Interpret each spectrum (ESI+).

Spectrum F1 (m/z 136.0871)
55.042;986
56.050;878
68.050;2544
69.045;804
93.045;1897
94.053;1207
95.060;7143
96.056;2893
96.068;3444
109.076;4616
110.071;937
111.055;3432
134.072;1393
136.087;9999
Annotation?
The ion is C7H10N3+. Estimated probability 0.94. RT 7.0 min.
Peak assignments: 56.050: C3H6N+ (loss of C4H4N2); 68.050: C4H6N+ (loss of C3H4N2); 69.045: C3H5N2+ (loss of C4H5N); 93.045: C5H5N2+ (loss of C2H5N); 94.053: C5H6N2+•; 95.060: C5H7N2+ (loss of C2H3N); 96.056: C4H6N3+ (loss of C3H4); 109.076: C6H9N2+ (loss of HCN); 110.071: C5H8N3+ (loss of C2H2); 136.087: C7H10N3+ precursor

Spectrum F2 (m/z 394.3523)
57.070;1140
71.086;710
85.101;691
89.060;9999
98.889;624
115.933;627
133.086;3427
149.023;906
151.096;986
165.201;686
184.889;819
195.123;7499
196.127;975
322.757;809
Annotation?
Likely formula C21H44O5 ([M+NH4]+, ion C21H48NO5+). Likely class: Organooxygen compounds. Estimated probability 0.94. RT 6.4 min.
Peak assignments: 57.070: C4H9+; 71.086: C5H11+; 85.101: C6H13+; 151.096: C6H15O4+; 195.123: C8H19O5+ (loss of C13H29N)
Possible structures for C21H44O5 [M+NH4]+ (probability): 2-[2-[2-(2-tridecoxyethoxy)ethoxy]ethoxy]ethanol, CCCCCCCCCCCCCOCCOCCOCCOCCO 30%; 2-[2-[2-[2-(11-methyldodecoxy)ethoxy]ethoxy]ethoxy]ethanol, CC(C)CCCCCCCCCCOCCOCCOCCOCCO 5%; none of these 65%

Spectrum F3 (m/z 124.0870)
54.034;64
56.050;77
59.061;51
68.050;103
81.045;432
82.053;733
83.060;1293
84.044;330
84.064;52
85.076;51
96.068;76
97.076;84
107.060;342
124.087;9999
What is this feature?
The ion is C6H10N3+. Estimated probability 1.00. RT 7.0 min.
Peak assignments: 54.034: C3H4N+ (loss of C3H6N2); 56.050: C3H6N+ (loss of C3H4N2); 68.050: C4H6N+ (loss of C2H4N2); 81.045: C4H5N2+ (loss of C2H5N); 83.060: C4H7N2+ (loss of C2H3N); 97.076: C5H9N2+ (loss of HCN); 107.060: C6H7N2+ (loss of NH3); 124.087: C6H10N3+ precursor

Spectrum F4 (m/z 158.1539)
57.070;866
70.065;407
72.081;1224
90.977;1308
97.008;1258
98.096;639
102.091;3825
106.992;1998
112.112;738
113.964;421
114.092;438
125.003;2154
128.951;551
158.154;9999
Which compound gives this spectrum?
The ion is C9H20NO+. Estimated probability 1.00. RT 4.1 min.
Peak assignments: 57.070: C4H9+ (loss of C5H11NO); 70.065: C4H8N+ (loss of C5H12O); 72.081: C4H10N+ (loss of C5H10O); 98.096: C6H12N+ (loss of C3H8O); 102.091: C5H12NO+ (loss of C4H8); 112.112: C7H14N+ (loss of C2H6O); 114.092: C6H12NO+ (loss of C3H8); 158.154: C9H20NO+ precursor

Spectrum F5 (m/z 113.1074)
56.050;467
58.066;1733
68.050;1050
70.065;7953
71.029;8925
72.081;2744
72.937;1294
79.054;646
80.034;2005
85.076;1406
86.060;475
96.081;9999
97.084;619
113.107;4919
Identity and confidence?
Likely formula C6H12N2 ([M+H]+, ion C6H13N2+). Estimated probability 0.90. RT 4.1 min.
Peak assignments: 56.050: C3H6N+ (loss of C3H7N); 58.066: C3H8N+ (loss of C3H5N); 68.050: C4H6N+ (loss of C2H7N); 70.065: C4H8N+ (loss of C2H5N); 72.081: C4H10N+ (loss of C2H3N); 85.076: C4H9N2+ (loss of C2H4); 96.081: C6H10N+ (loss of NH3); 113.107: C6H13N2+ precursor

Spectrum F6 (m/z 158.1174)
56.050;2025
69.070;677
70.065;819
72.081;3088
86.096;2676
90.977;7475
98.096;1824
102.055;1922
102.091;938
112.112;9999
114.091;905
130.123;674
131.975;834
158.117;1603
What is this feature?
Likely formula C8H15NO2 ([M+H]+, ion C8H16NO2+). Likely class: Carboxylic acids and derivatives. Estimated probability 0.90. RT 6.1 min.
Peak assignments: 56.050: C3H6N+ (loss of C5H10O2); 69.070: C5H9+ (loss of C3H7NO2); 70.065: C4H8N+ (loss of C4H8O2); 72.081: C4H10N+ (loss of C4H6O2); 86.096: C5H12N+ (loss of C3H4O2); 98.096: C6H12N+ (loss of C2H4O2); 102.055: C4H8NO2+ (loss of C4H8); 102.091: C5H12NO+ (loss of C3H4O); 112.112: C7H14N+ (loss of CH2O2); 114.091: C6H12NO+ (loss of C2H4O); 130.123: C7H16NO+ (loss of CO); 158.117: C8H16NO2+ precursor
Possible structures for C8H15NO2 [M+H]+ (probability): 2-(ethenylamino)-4-methylpentanoic acid, C=CNC(CC(C)C)C(=O)O 11%; 2-methyl-4-(2-methylpropyl)-1,3-oxazolidin-5-one, CC(C)CC1NC(C)OC1=O 11%; none of these 78%

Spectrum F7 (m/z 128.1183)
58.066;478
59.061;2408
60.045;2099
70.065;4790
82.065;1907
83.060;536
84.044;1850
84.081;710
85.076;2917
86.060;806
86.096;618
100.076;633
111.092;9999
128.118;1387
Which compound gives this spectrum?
The ion is C6H14N3+. Estimated probability 1.00. RT 6.8 min.
Peak assignments: 58.066: C3H8N+ (loss of C3H6N2); 59.061: C2H7N2+ (loss of C4H7N); 70.065: C4H8N+ (loss of C2H6N2); 82.065: C5H8N+ (loss of CH6N2); 83.060: C4H7N2+ (loss of C2H7N); 84.081: C5H10N+ (loss of CH4N2); 85.076: C4H9N2+ (loss of C2H5N); 86.096: C5H12N+ (loss of CH2N2); 111.092: C6H11N2+ (loss of NH3); 128.118: C6H14N3+ precursor
Possible structures for C6H13N3 [M+H]+ (probability): 2-(2-methyl-4,5-dihydroimidazol-1-yl)ethanamine, CC1=NCCN1CCN 10%; none of these 90%

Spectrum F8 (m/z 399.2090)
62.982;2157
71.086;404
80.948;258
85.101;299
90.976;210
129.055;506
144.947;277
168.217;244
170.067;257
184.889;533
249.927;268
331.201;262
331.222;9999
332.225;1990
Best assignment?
Unassigned. RT 6.3 min.

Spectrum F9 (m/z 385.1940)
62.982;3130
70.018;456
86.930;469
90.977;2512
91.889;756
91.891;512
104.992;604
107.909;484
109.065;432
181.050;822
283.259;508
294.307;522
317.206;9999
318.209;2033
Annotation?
No confident match or formula. RT 6.1 min.

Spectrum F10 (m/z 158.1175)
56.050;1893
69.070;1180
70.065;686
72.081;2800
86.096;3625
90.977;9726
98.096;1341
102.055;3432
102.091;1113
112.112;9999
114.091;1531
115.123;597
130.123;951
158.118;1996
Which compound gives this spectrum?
Likely formula C8H15NO2 ([M+H]+, ion C8H16NO2+). Estimated probability 0.90. RT 6.5 min.
Peak assignments: 56.050: C3H6N+ (loss of C5H10O2); 69.070: C5H9+ (loss of C3H7NO2); 70.065: C4H8N+ (loss of C4H8O2); 72.081: C4H10N+ (loss of C4H6O2); 86.096: C5H12N+ (loss of C3H4O2); 98.096: C6H12N+ (loss of C2H4O2); 102.055: C4H8NO2+ (loss of C4H8); 102.091: C5H12NO+ (loss of C3H4O); 112.112: C7H14N+ (loss of CH2O2); 114.091: C6H12NO+ (loss of C2H4O); 130.123: C7H16NO+ (loss of CO); 158.118: C8H16NO2+ precursor
Possible structures for C8H15NO2 [M+H]+ (probability): 2-(ethenylamino)-4-methylpentanoic acid, C=CNC(CC(C)C)C(=O)O 11%; 2-methyl-4-(2-methylpropyl)-1,3-oxazolidin-5-one, CC(C)CC1NC(C)OC1=O 11%; none of these 78%

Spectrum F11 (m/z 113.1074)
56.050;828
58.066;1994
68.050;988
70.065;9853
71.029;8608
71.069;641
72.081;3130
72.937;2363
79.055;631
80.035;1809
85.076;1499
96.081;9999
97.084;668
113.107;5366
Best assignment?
The ion is C6H13N2+. Estimated probability 1.00. RT 3.6 min.
Peak assignments: 56.050: C3H6N+ (loss of C3H7N); 58.066: C3H8N+ (loss of C3H5N); 68.050: C4H6N+ (loss of C2H7N); 70.065: C4H8N+ (loss of C2H5N); 72.081: C4H10N+ (loss of C2H3N); 85.076: C4H9N2+ (loss of C2H4); 96.081: C6H10N+ (loss of NH3); 113.107: C6H13N2+ precursor

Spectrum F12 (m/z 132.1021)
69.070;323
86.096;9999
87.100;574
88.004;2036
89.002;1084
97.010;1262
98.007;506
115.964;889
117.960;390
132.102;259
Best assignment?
Likely formula C6H13NO2 ([M+H]+, ion C6H14NO2+). Likely class: Carboxylic acids and derivatives. Estimated probability 1.00. RT 5.8 min.
Peak assignments: 86.096: C5H12N+ (loss of CH2O2); 132.102: C6H14NO2+ precursor
Possible structures for C6H13NO2 [M+H]+ (probability): Leucine, CC(C)CC(N)C(=O)O 13%; Isoleucine, CCC(C)C(N)C(=O)O 6%; Norleucine, CCCCC(N)C(=O)O 4%; none of these 77%

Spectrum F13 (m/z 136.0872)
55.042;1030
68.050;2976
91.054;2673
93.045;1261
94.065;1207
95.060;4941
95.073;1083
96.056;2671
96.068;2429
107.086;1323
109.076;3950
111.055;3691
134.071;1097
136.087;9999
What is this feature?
The ion is C7H10N3+. Estimated probability 0.94. RT 6.9 min.
Peak assignments: 68.050: C4H6N+ (loss of C3H4N2); 93.045: C5H5N2+ (loss of C2H5N); 94.065: C6H8N+ (loss of CH2N2); 95.060: C5H7N2+ (loss of C2H3N); 96.056: C4H6N3+ (loss of C3H4); 109.076: C6H9N2+ (loss of HCN); 136.087: C7H10N3+ precursor

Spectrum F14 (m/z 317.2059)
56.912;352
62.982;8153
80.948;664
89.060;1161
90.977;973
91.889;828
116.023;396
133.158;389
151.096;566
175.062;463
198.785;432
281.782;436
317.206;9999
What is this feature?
No confident match or formula. RT 6.1 min.

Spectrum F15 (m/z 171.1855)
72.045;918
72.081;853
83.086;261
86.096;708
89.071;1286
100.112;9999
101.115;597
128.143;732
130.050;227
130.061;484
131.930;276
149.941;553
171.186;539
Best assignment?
Likely formula C10H22N2 ([M+H]+, ion C10H23N2+). Estimated probability 0.90. RT 6.2 min.
Peak assignments: 72.081: C4H10N+ (loss of C6H13N); 86.096: C5H12N+ (loss of C5H11N); 100.112: C6H14N+ (loss of C4H9N); 128.143: C8H18N+ (loss of C2H5N); 171.186: C10H23N2+ precursor

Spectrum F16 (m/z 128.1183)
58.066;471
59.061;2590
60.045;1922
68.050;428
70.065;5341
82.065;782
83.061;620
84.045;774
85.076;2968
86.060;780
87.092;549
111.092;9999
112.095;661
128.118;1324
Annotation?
The ion is C6H14N3+. Estimated probability 1.00. RT 7.0 min.
Peak assignments: 58.066: C3H8N+ (loss of C3H6N2); 59.061: C2H7N2+ (loss of C4H7N); 68.050: C4H6N+ (loss of C2H8N2); 70.065: C4H8N+ (loss of C2H6N2); 82.065: C5H8N+ (loss of CH6N2); 83.061: C4H7N2+ (loss of C2H7N); 85.076: C4H9N2+ (loss of C2H5N); 87.092: C4H11N2+ (loss of C2H3N); 111.092: C6H11N2+ (loss of NH3); 128.118: C6H14N3+ precursor
Possible structures for C6H13N3 [M+H]+ (probability): 2-(2-methyl-4,5-dihydroimidazol-1-yl)ethanamine, CC1=NCCN1CCN 10%; none of these 90%

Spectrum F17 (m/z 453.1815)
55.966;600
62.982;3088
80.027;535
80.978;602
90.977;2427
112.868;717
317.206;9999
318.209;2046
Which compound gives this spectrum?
Unknown. RT 6.1 min.

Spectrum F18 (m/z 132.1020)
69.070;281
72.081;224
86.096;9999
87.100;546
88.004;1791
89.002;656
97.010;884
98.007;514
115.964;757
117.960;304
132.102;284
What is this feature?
Likely formula C6H13NO2 ([M+H]+, ion C6H14NO2+). Likely class: Carboxylic acids and derivatives. Estimated probability 1.00. RT 5.6 min.
Peak assignments: 86.096: C5H12N+ (loss of CH2O2); 132.102: C6H14NO2+ precursor
Possible structures for C6H13NO2 [M+H]+ (probability): Leucine, CC(C)CC(N)C(=O)O 13%; Isoleucine, CCC(C)C(N)C(=O)O 6%; Norleucine, CCCCC(N)C(=O)O 4%; none of these 77%

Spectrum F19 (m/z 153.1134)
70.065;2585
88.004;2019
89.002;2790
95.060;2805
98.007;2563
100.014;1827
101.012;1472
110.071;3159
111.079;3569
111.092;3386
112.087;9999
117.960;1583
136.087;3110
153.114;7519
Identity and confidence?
The ion is C7H13N4+. Estimated probability 1.00. RT 7.0 min.
Peak assignments: 70.065: C4H8N+ (loss of C3H5N3); 95.060: C5H7N2+ (loss of C2H6N2); 110.071: C5H8N3+ (loss of C2H5N); 111.092: C6H11N2+ (loss of CH2N2); 112.087: C5H10N3+ (loss of C2H3N); 136.087: C7H10N3+ (loss of NH3); 153.114: C7H13N4+ precursor

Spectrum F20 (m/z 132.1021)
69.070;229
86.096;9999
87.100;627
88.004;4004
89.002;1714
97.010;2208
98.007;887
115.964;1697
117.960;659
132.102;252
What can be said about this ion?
Likely formula C6H13NO2 ([M+H]+, ion C6H14NO2+). Likely class: Carboxylic acids and derivatives. Estimated probability 0.99. RT 6.2 min.
Peak assignments: 86.096: C5H12N+ (loss of CH2O2); 132.102: C6H14NO2+ precursor
Possible structures for C6H13NO2 [M+H]+ (probability): Leucine, CC(C)CC(N)C(=O)O 13%; Isoleucine, CCC(C)C(N)C(=O)O 6%; Norleucine, CCCCC(N)C(=O)O 4%; none of these 77%

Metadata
Source: Parabacteroides merdae
Acquired on: Q Exactive
Preparation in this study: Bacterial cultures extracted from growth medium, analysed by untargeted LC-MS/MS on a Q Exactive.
This injection: strain: G000433955 | Parabacteroides merdae CL03T12C32; treatment: no bile acids (control); material: bacterial culture; time: 72 h
Project: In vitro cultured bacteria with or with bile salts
Tags: Bile acids, Mono-culture
Accession: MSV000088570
